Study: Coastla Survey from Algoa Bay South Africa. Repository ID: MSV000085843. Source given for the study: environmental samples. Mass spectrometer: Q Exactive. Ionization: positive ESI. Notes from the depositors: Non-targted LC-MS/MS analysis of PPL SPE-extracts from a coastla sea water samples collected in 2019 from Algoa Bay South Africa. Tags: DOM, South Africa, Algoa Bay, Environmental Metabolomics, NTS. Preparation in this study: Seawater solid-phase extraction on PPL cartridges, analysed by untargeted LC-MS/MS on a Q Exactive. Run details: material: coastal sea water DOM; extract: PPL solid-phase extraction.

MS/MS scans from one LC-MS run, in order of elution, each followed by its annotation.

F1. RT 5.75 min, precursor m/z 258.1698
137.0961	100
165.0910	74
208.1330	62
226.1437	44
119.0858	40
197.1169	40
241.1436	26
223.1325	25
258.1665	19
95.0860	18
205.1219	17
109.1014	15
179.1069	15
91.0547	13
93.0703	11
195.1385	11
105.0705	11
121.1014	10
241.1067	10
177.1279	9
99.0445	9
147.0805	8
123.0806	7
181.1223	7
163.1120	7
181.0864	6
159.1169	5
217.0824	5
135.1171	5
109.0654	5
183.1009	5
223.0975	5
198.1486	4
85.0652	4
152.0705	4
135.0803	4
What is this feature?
Ion formula C13H24NO4+; adduct and structure open. Estimated probability 1.00.

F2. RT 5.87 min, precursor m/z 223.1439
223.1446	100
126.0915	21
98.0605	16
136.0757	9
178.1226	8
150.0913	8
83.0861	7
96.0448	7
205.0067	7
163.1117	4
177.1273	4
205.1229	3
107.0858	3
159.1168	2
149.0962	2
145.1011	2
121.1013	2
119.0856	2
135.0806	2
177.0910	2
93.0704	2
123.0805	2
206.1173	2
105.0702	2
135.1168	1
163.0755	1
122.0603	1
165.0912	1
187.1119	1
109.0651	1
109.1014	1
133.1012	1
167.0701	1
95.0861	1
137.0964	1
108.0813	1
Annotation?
Ion formula C12H19N2O2+; adduct and structure open. Estimated probability 0.98.

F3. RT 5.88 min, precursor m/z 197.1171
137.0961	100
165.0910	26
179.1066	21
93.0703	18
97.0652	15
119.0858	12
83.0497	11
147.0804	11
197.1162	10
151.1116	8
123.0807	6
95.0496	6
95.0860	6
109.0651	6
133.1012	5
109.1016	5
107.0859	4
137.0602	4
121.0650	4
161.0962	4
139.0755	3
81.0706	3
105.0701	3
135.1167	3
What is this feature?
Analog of Methyl jasmonate (CCC=CCC1C(=O)CCC1CC(=O)OC); mass difference -28.0313, -C2H4. Likely C11H16O3, observed as [M+H]+. The link is tentative.

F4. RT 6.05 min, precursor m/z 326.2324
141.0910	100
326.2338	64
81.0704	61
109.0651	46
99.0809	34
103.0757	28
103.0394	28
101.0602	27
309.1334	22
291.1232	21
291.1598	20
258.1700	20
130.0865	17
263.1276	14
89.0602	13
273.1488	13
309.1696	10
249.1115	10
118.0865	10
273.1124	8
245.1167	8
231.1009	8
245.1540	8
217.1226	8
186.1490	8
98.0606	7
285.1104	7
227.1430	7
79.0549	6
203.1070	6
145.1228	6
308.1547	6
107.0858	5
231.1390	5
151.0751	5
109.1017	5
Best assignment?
Ion formula C18H32NO4+; adduct and structure open. Estimated probability 1.00.

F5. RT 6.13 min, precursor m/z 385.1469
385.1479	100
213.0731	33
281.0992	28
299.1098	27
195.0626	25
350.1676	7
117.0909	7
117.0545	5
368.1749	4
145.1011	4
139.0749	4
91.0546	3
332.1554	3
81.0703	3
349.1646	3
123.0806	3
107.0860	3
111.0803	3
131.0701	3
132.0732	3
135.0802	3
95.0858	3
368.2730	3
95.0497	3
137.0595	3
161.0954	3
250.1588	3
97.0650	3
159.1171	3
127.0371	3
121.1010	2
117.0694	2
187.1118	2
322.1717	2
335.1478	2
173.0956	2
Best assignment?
C16H26NaO9+; most likely C16H26O9 as [M+Na]+. No structure assigned. Estimated probability 0.95.
Ranked candidates for C16H26O9 [M+Na]+: CC(O)CC(=O)OC(C)CC(=O)OC(C)CC(=O)OC(C)CC(=O)O, p=0.46; CCC(O)C(=O)OC(CC)C(=O)OC(CC)C(=O)OC(CC)C(=O)O, p=0.04; other, p=0.50

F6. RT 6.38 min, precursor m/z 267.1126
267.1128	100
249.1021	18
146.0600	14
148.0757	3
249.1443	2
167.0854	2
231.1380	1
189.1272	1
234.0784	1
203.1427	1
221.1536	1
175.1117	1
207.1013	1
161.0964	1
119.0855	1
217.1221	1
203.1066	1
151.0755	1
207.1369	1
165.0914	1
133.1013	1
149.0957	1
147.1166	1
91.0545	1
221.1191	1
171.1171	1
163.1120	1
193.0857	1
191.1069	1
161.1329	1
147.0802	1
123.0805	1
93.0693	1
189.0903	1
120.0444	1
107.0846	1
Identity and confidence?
C16H15N2O2+; most likely C16H14N2O2 as [M+H]+. No structure assigned. Estimated probability 0.84.

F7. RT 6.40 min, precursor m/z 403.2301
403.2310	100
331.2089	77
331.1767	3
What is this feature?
C18H36NaO8+; most likely C18H36O8 as [M+Na]+. No structure assigned. Likely class: Carboxylic acids and derivatives. Estimated probability 0.97.
Ranked candidates for C18H36O8 [M+Na]+: CCC(C)COCCOCCOCCOCCOCCOCCC(=O)O, p=0.27; CCCCCOCCOCCOCCOCCOCCOCCC(=O)O, p=0.22; CC(O)COC(C)COC(C)COC(C)COC(C)COCCC(=O)O, p=0.05; other, p=0.46

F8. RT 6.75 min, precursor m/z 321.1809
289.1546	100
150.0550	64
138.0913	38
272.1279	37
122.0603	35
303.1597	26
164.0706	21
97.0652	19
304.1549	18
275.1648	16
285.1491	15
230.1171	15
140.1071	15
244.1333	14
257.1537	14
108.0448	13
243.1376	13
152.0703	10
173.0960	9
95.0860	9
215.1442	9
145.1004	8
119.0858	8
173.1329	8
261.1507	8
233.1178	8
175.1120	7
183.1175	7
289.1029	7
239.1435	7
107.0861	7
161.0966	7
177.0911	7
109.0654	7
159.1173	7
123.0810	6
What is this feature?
C17H25N2O4+; most likely C17H24N2O4 as [M+H]+. No structure assigned. Estimated probability 0.79.

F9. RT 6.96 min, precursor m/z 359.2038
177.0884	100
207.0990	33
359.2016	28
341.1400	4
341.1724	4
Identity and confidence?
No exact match. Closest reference: a known compound, COCN(CO)c1nc(N(COC)COC)nc(N(COC)COC)n1 ([M+H]+ 377.2143), shifted by -18.0106 (-H2O). Ion formula C14H27N6O5+. Probably water lost: an anhydro form, or an in-source dehydration ion of the same compound; the site is not known. The scaffold is a hypothesis.

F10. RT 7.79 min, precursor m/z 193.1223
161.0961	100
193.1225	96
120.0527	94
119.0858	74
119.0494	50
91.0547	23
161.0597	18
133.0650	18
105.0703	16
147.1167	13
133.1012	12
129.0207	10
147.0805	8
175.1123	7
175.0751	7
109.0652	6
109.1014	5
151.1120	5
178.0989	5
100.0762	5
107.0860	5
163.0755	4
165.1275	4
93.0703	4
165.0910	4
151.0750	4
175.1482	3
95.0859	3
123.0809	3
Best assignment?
Ion formula C12H17O2+; adduct and structure open. Estimated probability 1.00.

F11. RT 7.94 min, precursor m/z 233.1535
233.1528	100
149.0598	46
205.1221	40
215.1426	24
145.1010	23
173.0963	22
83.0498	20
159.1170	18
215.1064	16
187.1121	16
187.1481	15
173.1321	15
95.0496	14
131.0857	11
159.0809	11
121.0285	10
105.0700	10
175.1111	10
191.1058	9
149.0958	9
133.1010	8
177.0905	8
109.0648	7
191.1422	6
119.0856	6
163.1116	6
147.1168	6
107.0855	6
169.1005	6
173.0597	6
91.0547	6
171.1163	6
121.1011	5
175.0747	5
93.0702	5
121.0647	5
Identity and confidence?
Ion formula C15H21O2+; adduct and structure open. Estimated probability 1.00.

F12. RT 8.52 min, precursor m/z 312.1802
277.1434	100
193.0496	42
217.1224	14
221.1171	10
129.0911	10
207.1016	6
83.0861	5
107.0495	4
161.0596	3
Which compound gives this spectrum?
C16H26NO5+; most likely C16H22O5 as [M+NH4]+. No structure assigned. Estimated probability 0.97.
